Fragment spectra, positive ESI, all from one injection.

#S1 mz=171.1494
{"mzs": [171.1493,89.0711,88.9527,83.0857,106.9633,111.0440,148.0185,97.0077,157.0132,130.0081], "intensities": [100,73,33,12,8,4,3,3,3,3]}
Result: C9H19N2O+; most likely C9H18N2O as [M+H]+. No structure assigned. It comes off at 337 s.
Peak assignments: 83.0857: C6H11+ | 89.0711: C3H9N2O+ | 171.1493: C9H19N2O+ (precursor)

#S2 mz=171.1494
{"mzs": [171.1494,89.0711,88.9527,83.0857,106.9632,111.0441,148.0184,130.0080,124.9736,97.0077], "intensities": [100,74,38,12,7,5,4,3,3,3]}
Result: C9H19N2O+; most likely C9H18N2O as [M+H]+. No structure assigned. It comes off at 342 s.
Peak assignments: 83.0857: C6H11+ | 89.0711: C3H9N2O+ | 171.1494: C9H19N2O+ (precursor)

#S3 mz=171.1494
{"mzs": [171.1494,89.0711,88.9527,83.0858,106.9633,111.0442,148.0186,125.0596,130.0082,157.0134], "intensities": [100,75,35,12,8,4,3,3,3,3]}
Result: C9H19N2O+; most likely C9H18N2O as [M+H]+. No structure assigned. It comes off at 348 s.
Peak assignments: 83.0858: C6H11+ | 89.0711: C3H9N2O+ | 171.1494: C9H19N2O+ (precursor)

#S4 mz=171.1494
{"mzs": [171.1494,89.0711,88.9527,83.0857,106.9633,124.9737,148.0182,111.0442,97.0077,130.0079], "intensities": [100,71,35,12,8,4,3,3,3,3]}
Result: C9H19N2O+; most likely C9H18N2O as [M+H]+. No structure assigned. It comes off at 364 s.
Peak assignments: 83.0857: C6H11+ | 89.0711: C3H9N2O+ | 171.1494: C9H19N2O+ (precursor)

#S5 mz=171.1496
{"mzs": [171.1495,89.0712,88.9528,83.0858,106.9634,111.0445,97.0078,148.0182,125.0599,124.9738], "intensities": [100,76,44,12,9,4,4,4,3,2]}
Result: C9H19N2O+; most likely C9H18N2O as [M+H]+. No structure assigned. It comes off at 375 s.
Peak assignments: 83.0858: C6H11+ | 89.0712: C3H9N2O+ | 171.1495: C9H19N2O+ (precursor)

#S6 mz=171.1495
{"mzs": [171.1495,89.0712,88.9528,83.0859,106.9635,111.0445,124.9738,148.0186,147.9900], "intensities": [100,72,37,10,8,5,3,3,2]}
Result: C9H19N2O+; most likely C9H18N2O as [M+H]+. No structure assigned. It comes off at 380 s.
Peak assignments: 83.0859: C6H11+ | 89.0712: C3H9N2O+ | 171.1495: C9H19N2O+ (precursor)

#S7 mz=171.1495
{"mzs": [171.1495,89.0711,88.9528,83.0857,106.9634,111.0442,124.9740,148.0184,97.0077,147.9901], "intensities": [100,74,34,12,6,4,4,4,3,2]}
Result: C9H19N2O+; most likely C9H18N2O as [M+H]+. No structure assigned. It comes off at 397 s.
Peak assignments: 83.0857: C6H11+ | 89.0711: C3H9N2O+ | 171.1495: C9H19N2O+ (precursor)

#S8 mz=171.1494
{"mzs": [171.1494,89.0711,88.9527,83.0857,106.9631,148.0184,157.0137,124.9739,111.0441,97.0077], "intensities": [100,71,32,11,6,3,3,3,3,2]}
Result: C9H19N2O+; most likely C9H18N2O as [M+H]+. No structure assigned. It comes off at 402 s.
Peak assignments: 83.0857: C6H11+ | 89.0711: C3H9N2O+ | 171.1494: C9H19N2O+ (precursor)

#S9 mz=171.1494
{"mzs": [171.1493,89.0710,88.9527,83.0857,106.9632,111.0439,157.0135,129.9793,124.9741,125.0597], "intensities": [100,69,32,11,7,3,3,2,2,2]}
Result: C9H19N2O+; most likely C9H18N2O as [M+H]+. No structure assigned. It comes off at 428 s.
Peak assignments: 83.0857: C6H11+ | 89.0710: C3H9N2O+ | 171.1493: C9H19N2O+ (precursor)

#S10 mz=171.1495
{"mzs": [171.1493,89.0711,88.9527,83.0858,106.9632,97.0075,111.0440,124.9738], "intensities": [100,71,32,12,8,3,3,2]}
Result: C9H19N2O+; most likely C9H18N2O as [M+H]+. No structure assigned. It comes off at 449 s.
Peak assignments: 83.0858: C6H11+ | 89.0711: C3H9N2O+ | 171.1493: C9H19N2O+ (precursor)

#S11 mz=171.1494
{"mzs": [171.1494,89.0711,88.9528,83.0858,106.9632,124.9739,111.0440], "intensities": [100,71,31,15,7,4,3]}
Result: C9H19N2O+; most likely C9H18N2O as [M+H]+. No structure assigned. It comes off at 471 s.
Peak assignments: 83.0858: C6H11+ | 89.0711: C3H9N2O+ | 171.1494: C9H19N2O+ (precursor)
Candidates for C9H18N2O [M+H]+, with the chance of each: 2-amino-N-cyclohexylpropanamide, CC(N)C(=O)NC1CCCCC1: 7% | 1-Cyclohexyl-3-ethylurea, CCNC(=O)NC1CCCCC1: 6% | something else: 87%

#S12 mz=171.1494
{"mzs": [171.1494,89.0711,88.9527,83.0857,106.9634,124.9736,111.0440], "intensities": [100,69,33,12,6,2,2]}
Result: C9H19N2O+; most likely C9H18N2O as [M+H]+. No structure assigned. It comes off at 514 s.
Peak assignments: 83.0857: C6H11+ | 89.0711: C3H9N2O+ | 171.1494: C9H19N2O+ (precursor)

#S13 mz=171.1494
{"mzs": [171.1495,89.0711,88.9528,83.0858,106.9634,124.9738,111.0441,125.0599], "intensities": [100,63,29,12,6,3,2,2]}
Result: C9H19N2O+; most likely C9H18N2O as [M+H]+. No structure assigned. It comes off at 520 s.
Peak assignments: 83.0858: C6H11+ | 89.0711: C3H9N2O+ | 171.1495: C9H19N2O+ (precursor)

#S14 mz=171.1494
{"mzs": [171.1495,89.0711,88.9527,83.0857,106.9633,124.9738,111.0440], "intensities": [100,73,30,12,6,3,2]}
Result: C9H19N2O+; most likely C9H18N2O as [M+H]+. No structure assigned. It comes off at 525 s.
Peak assignments: 83.0857: C6H11+ | 89.0711: C3H9N2O+ | 171.1495: C9H19N2O+ (precursor)
Candidates for C9H18N2O [M+H]+, with the chance of each: 2-amino-N-cyclohexylpropanamide, CC(N)C(=O)NC1CCCCC1: 10% | 1-Cyclohexyl-3-ethylurea, CCNC(=O)NC1CCCCC1: 6% | something else: 84%

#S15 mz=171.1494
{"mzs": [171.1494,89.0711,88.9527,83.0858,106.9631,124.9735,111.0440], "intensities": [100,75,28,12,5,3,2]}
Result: C9H19N2O+; most likely C9H18N2O as [M+H]+. No structure assigned. It comes off at 541 s.
Peak assignments: 83.0858: C6H11+ | 89.0711: C3H9N2O+ | 171.1494: C9H19N2O+ (precursor)

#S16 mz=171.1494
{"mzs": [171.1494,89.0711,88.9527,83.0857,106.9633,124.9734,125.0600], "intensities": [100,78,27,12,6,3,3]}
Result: C9H19N2O+; most likely C9H18N2O as [M+H]+. No structure assigned. It comes off at 546 s.
Peak assignments: 83.0857: C6H11+ | 89.0711: C3H9N2O+ | 171.1494: C9H19N2O+ (precursor)
Candidates for C9H18N2O [M+H]+, with the chance of each: 2-amino-N-cyclohexylpropanamide, CC(N)C(=O)NC1CCCCC1: 8% | 2-(methylamino)-N-(1-methylcyclopentyl)acetamide, CNCC(=O)NC1(C)CCCC1: 4% | 1-Cyclohexyl-3-ethylurea, CCNC(=O)NC1CCCCC1: 4% | something else: 84%

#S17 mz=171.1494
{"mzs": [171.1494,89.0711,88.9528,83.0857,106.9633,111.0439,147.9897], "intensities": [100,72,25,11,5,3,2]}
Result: C9H19N2O+; most likely C9H18N2O as [M+H]+. No structure assigned. It comes off at 551 s.
Peak assignments: 83.0857: C6H11+ | 89.0711: C3H9N2O+ | 171.1494: C9H19N2O+ (precursor)
Candidates for C9H18N2O [M+H]+, with the chance of each: 2-amino-N-cyclohexylpropanamide, CC(N)C(=O)NC1CCCCC1: 8% | 2-(methylamino)-N-(1-methylcyclopentyl)acetamide, CNCC(=O)NC1(C)CCCC1: 4% | 1-Cyclohexyl-3-ethylurea, CCNC(=O)NC1CCCCC1: 4% | something else: 84%

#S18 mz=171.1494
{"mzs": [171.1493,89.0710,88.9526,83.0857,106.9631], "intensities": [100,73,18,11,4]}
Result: C9H19N2O+; most likely C9H18N2O as [M+H]+. No structure assigned. It comes off at 557 s.
Peak assignments: 83.0857: C6H11+ | 89.0710: C3H9N2O+ | 171.1493: C9H19N2O+ (precursor)
Candidates for C9H18N2O [M+H]+, with the chance of each: 2-amino-N-cyclohexylpropanamide, CC(N)C(=O)NC1CCCCC1: 8% | 2-(methylamino)-N-(1-methylcyclopentyl)acetamide, CNCC(=O)NC1(C)CCCC1: 4% | 1-Cyclohexyl-3-ethylurea, CCNC(=O)NC1CCCCC1: 4% | something else: 84%

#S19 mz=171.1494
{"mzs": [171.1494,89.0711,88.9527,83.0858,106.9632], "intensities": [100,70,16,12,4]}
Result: C9H19N2O+; most likely C9H18N2O as [M+H]+. No structure assigned. It comes off at 563 s.
Peak assignments: 83.0858: C6H11+ | 89.0711: C3H9N2O+ | 171.1494: C9H19N2O+ (precursor)
Candidates for C9H18N2O [M+H]+, with the chance of each: 2-amino-N-cyclohexylpropanamide, CC(N)C(=O)NC1CCCCC1: 8% | 2-(methylamino)-N-(1-methylcyclopentyl)acetamide, CNCC(=O)NC1(C)CCCC1: 4% | 1-Cyclohexyl-3-ethylurea, CCNC(=O)NC1CCCCC1: 4% | something else: 84%

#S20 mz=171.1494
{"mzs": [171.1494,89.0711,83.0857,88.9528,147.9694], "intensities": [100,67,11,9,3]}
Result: C9H19N2O+; most likely C9H18N2O as [M+H]+. No structure assigned. It comes off at 569 s.
Peak assignments: 83.0857: C6H11+ | 89.0711: C3H9N2O+ | 171.1494: C9H19N2O+ (precursor)
Candidates for C9H18N2O [M+H]+, with the chance of each: 2-amino-N-cyclohexylpropanamide, CC(N)C(=O)NC1CCCCC1: 8% | 2-(methylamino)-N-(1-methylcyclopentyl)acetamide, CNCC(=O)NC1(C)CCCC1: 4% | 1-Cyclohexyl-3-ethylurea, CCNC(=O)NC1CCCCC1: 4% | something else: 84%

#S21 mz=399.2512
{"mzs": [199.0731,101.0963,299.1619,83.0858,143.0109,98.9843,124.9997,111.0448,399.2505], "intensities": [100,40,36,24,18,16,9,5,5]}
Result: Level 3: C18H39O7P | [M+H]+ | Tri(butoxyethyl)phosphate or isomer | CCCCOCCOP(=O)(OCCOCCCC)OCCOCCCC. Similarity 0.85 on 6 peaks. It comes off at 630 s.
Peak assignments: 83.0858: C6H11+ | 98.9843: H4O4P+ | 101.0963: C6H13O+ | 124.9997: C2H6O4P+ | 143.0109: C2H8O5P+ | 199.0731: C6H16O5P+ | 299.1619: C12H28O6P+ | 399.2505: C18H40O7P+ (precursor)

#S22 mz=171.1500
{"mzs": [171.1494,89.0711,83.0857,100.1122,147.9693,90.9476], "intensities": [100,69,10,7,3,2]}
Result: C9H19N2O+; most likely C9H18N2O as [M+H]+. No structure assigned. It comes off at 645 s.
Peak assignments: 83.0857: C6H11+ | 89.0711: C3H9N2O+ | 100.1122: C6H14N+ | 171.1494: C9H19N2O+ (precursor)
Candidates for C9H18N2O [M+H]+, with the chance of each: 1-Cyclohexyl-3-ethylurea, CCNC(=O)NC1CCCCC1: 12% | 2-amino-N-cyclohexylpropanamide, CC(N)C(=O)NC1CCCCC1: 7% | something else: 81%

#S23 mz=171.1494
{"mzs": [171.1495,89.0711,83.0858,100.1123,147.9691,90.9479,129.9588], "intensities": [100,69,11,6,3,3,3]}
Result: C9H19N2O+; most likely C9H18N2O as [M+H]+. No structure assigned. It comes off at 650 s.
Peak assignments: 83.0858: C6H11+ | 89.0711: C3H9N2O+ | 100.1123: C6H14N+ | 171.1495: C9H19N2O+ (precursor)
Candidates for C9H18N2O [M+H]+, with the chance of each: 1-Cyclohexyl-3-ethylurea, CCNC(=O)NC1CCCCC1: 12% | 2-amino-N-cyclohexylpropanamide, CC(N)C(=O)NC1CCCCC1: 7% | something else: 81%

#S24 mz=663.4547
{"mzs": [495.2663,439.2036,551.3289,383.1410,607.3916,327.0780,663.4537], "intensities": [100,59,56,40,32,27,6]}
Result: [M+H]+, C42H63O4P, CC(C)(C)c1ccc(OP(=O)(Oc2ccc(C(C)(C)C)cc2C(C)(C)C)Oc2ccc(C(C)(C)C)cc2C(C)(C)C)c(C(C)(C)C)c1, Tris(2,4-di-tert-butylphenyl)phosphate [level 2]. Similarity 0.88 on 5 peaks. It comes off at 653 s.
Peak assignments: 383.1410: C22H24O4P+ | 439.2036: C26H32O4P+ | 495.2663: C30H40O4P+ | 551.3289: C34H48O4P+ | 607.3916: C38H56O4P+ | 663.4537: C42H64O4P+ (precursor)

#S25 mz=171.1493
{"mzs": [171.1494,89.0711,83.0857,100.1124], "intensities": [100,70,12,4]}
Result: C9H19N2O+; most likely C9H18N2O as [M+H]+. No structure assigned. It comes off at 659 s.
Peak assignments: 83.0857: C6H11+ | 89.0711: C3H9N2O+ | 100.1124: C6H14N+ | 171.1494: C9H19N2O+ (precursor)
Candidates for C9H18N2O [M+H]+, with the chance of each: 2-amino-N-cyclohexylpropanamide, CC(N)C(=O)NC1CCCCC1: 8% | 2-(methylamino)-N-(1-methylcyclopentyl)acetamide, CNCC(=O)NC1(C)CCCC1: 4% | 1-Cyclohexyl-3-ethylurea, CCNC(=O)NC1CCCCC1: 4% | something else: 84%

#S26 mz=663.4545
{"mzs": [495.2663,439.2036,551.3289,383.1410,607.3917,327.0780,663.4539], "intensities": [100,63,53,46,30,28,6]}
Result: [M+H]+, C42H63O4P, CC(C)(C)c1ccc(OP(=O)(Oc2ccc(C(C)(C)C)cc2C(C)(C)C)Oc2ccc(C(C)(C)C)cc2C(C)(C)C)c(C(C)(C)C)c1, Tris(2,4-di-tert-butylphenyl)phosphate [level 2]. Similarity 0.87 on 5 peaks. It comes off at 659 s.
Peak assignments: 383.1410: C22H24O4P+ | 439.2036: C26H32O4P+ | 495.2663: C30H40O4P+ | 551.3289: C34H48O4P+ | 607.3917: C38H56O4P+ | 663.4539: C42H64O4P+ (precursor)

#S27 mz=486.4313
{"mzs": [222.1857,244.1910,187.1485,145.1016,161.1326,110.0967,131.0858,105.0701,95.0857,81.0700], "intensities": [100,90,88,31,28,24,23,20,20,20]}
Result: Ion formula C32H56NO2+; adduct and structure open. It comes off at 664 s.
Peak assignments: 81.0700: C6H9+ | 95.0857: C7H11+ | 105.0701: C8H9+ | 110.0967: C7H12N+ | 131.0858: C10H11+ | 145.1016: C11H13+ | 161.1326: C12H17+ | 187.1485: C14H19+ | 222.1857: C14H24NO+

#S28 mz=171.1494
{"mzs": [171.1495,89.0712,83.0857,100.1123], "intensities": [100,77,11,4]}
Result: C9H19N2O+; most likely C9H18N2O as [M+H]+. No structure assigned. It comes off at 664 s.
Peak assignments: 83.0857: C6H11+ | 89.0712: C3H9N2O+ | 100.1123: C6H14N+ | 171.1495: C9H19N2O+ (precursor)
Candidates for C9H18N2O [M+H]+, with the chance of each: 2-amino-N-cyclohexylpropanamide, CC(N)C(=O)NC1CCCCC1: 8% | 2-(methylamino)-N-(1-methylcyclopentyl)acetamide, CNCC(=O)NC1(C)CCCC1: 4% | 1-Cyclohexyl-3-ethylurea, CCNC(=O)NC1CCCCC1: 4% | something else: 84%

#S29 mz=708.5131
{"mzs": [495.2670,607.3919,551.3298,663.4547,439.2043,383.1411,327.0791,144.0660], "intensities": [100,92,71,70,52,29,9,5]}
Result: Unassigned. It comes off at 665 s.

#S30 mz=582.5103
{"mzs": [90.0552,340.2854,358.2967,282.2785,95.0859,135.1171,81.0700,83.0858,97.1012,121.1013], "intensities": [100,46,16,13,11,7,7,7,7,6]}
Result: C35H68NO5+; most likely C35H67NO5 as [M+H]+. No structure assigned. Class: Carboxylic acids and derivatives. It comes off at 666 s.
Peak assignments: 81.0700: C6H9+ | 83.0858: C6H11+ | 90.0552: C3H8NO2+ | 95.0859: C7H11+ | 97.1012: C7H13+ | 121.1013: C9H13+ | 135.1171: C10H15+ | 282.2785: C18H36NO+ | 340.2854: C20H38NO3+ | 358.2967: C20H40NO4+
Candidates for C35H67NO5 [M+H]+, with the chance of each: COC(=O)CNC(=O)CC(CCCCCCCCCCCC(C)C)OC(=O)CCCCCCCCCCCC(C)C (in silico): 20% | something else: 80%

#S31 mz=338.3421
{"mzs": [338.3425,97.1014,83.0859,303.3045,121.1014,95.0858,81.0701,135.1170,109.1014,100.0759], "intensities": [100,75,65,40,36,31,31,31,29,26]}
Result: Ion formula C22H44NO+; adduct and structure open. It comes off at 668 s.
Peak assignments: 81.0701: C6H9+ | 83.0859: C6H11+ | 95.0858: C7H11+ | 97.1014: C7H13+ | 100.0759: C5H10NO+ | 109.1014: C8H13+ | 121.1014: C9H13+ | 135.1170: C10H15+ | 303.3045: C22H39+ | 338.3425: C22H44NO+ (precursor)

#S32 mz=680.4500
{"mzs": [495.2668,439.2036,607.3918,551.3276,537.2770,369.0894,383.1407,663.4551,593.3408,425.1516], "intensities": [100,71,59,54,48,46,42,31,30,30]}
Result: Unknown. It comes off at 673 s.

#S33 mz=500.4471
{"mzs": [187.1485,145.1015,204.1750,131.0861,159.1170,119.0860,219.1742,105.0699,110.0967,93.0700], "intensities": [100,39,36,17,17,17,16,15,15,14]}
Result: Tentative composition C33H58NO2+. It comes off at 673 s.
Peak assignments: 93.0700: C7H9+ | 105.0699: C8H9+ | 110.0967: C7H12N+ | 119.0860: C9H11+ | 131.0861: C10H11+ | 145.1015: C11H13+ | 159.1170: C12H15+ | 187.1485: C14H19+ | 204.1750: C14H22N+ | 219.1742: C15H23O+

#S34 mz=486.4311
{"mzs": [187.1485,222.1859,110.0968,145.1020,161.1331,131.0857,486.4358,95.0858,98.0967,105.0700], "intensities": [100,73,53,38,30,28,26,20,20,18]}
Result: Ion formula C32H56NO2+; adduct and structure open. It comes off at 676 s.
Peak assignments: 95.0858: C7H11+ | 98.0967: C6H12N+ | 105.0700: C8H9+ | 110.0968: C7H12N+ | 131.0857: C10H11+ | 145.1020: C11H13+ | 161.1331: C12H17+ | 187.1485: C14H19+ | 222.1859: C14H24NO+ | 486.4358: C32H56NO2+ (precursor)

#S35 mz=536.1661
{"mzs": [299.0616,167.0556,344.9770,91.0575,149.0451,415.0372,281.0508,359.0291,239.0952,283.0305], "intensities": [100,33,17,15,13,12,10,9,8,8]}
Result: Unassigned. It comes off at 721 s.

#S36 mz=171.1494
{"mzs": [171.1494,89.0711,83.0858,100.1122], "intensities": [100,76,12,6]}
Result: C9H19N2O+; most likely C9H18N2O as [M+H]+. No structure assigned. It comes off at 727 s.
Peak assignments: 83.0858: C6H11+ | 89.0711: C3H9N2O+ | 100.1122: C6H14N+ | 171.1494: C9H19N2O+ (precursor)
Candidates for C9H18N2O [M+H]+, with the chance of each: 2-amino-N-cyclohexylpropanamide, CC(N)C(=O)NC1CCCCC1: 8% | 2-(methylamino)-N-(1-methylcyclopentyl)acetamide, CNCC(=O)NC1(C)CCCC1: 4% | 1-Cyclohexyl-3-ethylurea, CCNC(=O)NC1CCCCC1: 4% | something else: 84%

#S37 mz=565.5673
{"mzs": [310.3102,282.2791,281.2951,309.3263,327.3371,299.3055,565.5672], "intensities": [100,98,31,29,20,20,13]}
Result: Ion formula C36H73N2O2+; adduct and structure open. It comes off at 733 s.
Peak assignments: 281.2951: C18H37N2+ | 282.2791: C18H36NO+ | 299.3055: C18H39N2O+ | 309.3263: C20H41N2+ | 310.3102: C20H40NO+ | 327.3371: C20H43N2O+ | 565.5672: C36H73N2O2+ (precursor)

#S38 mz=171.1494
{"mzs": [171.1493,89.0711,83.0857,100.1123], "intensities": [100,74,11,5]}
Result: C9H19N2O+; most likely C9H18N2O as [M+H]+. No structure assigned. It comes off at 735 s.
Peak assignments: 83.0857: C6H11+ | 89.0711: C3H9N2O+ | 100.1123: C6H14N+ | 171.1493: C9H19N2O+ (precursor)
Candidates for C9H18N2O [M+H]+, with the chance of each: 2-amino-N-cyclohexylpropanamide, CC(N)C(=O)NC1CCCCC1: 8% | 2-(methylamino)-N-(1-methylcyclopentyl)acetamide, CNCC(=O)NC1(C)CCCC1: 4% | 1-Cyclohexyl-3-ethylurea, CCNC(=O)NC1CCCCC1: 4% | something else: 84%

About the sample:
MS platform: Q Exactive
Run type: blank
Project: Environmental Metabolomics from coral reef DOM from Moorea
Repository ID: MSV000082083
